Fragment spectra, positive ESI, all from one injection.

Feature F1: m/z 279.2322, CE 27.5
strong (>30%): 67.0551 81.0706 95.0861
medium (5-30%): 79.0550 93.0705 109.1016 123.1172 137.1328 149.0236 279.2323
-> The ion is C18H31O2+. Likely class: Fatty Acyls. Estimated probability 1.00.
Annotated peaks: 279.2323: C18H31O2+ (precursor); 137.1328: C10H17+; 123.1172: C9H15+; 109.1016: C8H13+; 95.0861: C7H11+; 93.0705: C7H9+; 81.0706: C6H9+; 79.0550: C6H7+; 67.0551: C5H7+

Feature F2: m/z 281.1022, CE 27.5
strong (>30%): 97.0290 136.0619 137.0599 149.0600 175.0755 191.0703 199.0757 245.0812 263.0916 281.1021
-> The ion is C14H17O6+. Estimated probability 1.00.
Annotated peaks: 281.1021: C14H17O6+ (precursor); 263.0916: C14H15O5+ loss of H2O; 245.0812: C14H13O4+ loss of 2 H2O; 199.0757: C13H11O2+ loss of CH6O4; 191.0703: C11H11O3+ loss of C3H6O3; 175.0755: C11H11O2+; 149.0600: C9H9O2+; 137.0599: C8H9O2+; 97.0290: C5H5O2+

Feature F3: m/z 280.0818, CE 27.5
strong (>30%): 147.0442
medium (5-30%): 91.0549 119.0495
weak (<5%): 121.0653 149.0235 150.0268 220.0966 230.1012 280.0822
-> The ion is C13H14NO6+. Estimated probability 0.99.
Annotated peaks: 280.0822: C13H14NO6+ (precursor); 147.0442: C9H7O2+; 119.0495: C8H7O+; 91.0549: C7H7+

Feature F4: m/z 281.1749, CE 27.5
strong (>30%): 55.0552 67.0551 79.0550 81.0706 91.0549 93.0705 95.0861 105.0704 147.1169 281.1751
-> The ion is C16H25O4+. Estimated probability 1.00.
Annotated peaks: 281.1751: C16H25O4+ (precursor); 147.1169: C11H15+; 105.0704: C8H9+; 95.0861: C7H11+; 93.0705: C7H9+; 91.0549: C7H7+; 81.0706: C6H9+; 79.0550: C6H7+; 67.0551: C5H7+; 55.0552: C4H7+

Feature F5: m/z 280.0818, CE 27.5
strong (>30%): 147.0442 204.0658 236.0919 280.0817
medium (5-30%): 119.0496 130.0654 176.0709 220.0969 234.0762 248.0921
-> C13H14NO6+; most likely C13H13NO6 as [M+H]+. No structure assigned. Estimated probability 0.84.
Annotated peaks: 280.0817: C13H14NO6+ (precursor); 236.0919: C12H14NO4+ loss of CO2; 234.0762: C12H12NO4+ loss of CH2O2; 204.0658: C11H10NO3+ loss of C2H4O3; 176.0709: C10H10NO2+; 147.0442: C9H7O2+; 130.0654: C9H8N+; 119.0496: C8H7O+
Possible structures for C13H13NO6 [M+H]+ (probability): N-Coumaroyl-aspartic acid, O=C(O)CC(NC(=O)C=Cc1ccc(O)cc1)C(=O)O, p=0.16; none of these, p=0.84

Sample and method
Source given for the study: Osmanthus fragrans
MS platform: Q Exactive
Title: Reference metabolome of Osmanthus fragrans, several tissues, redundant spectra removed
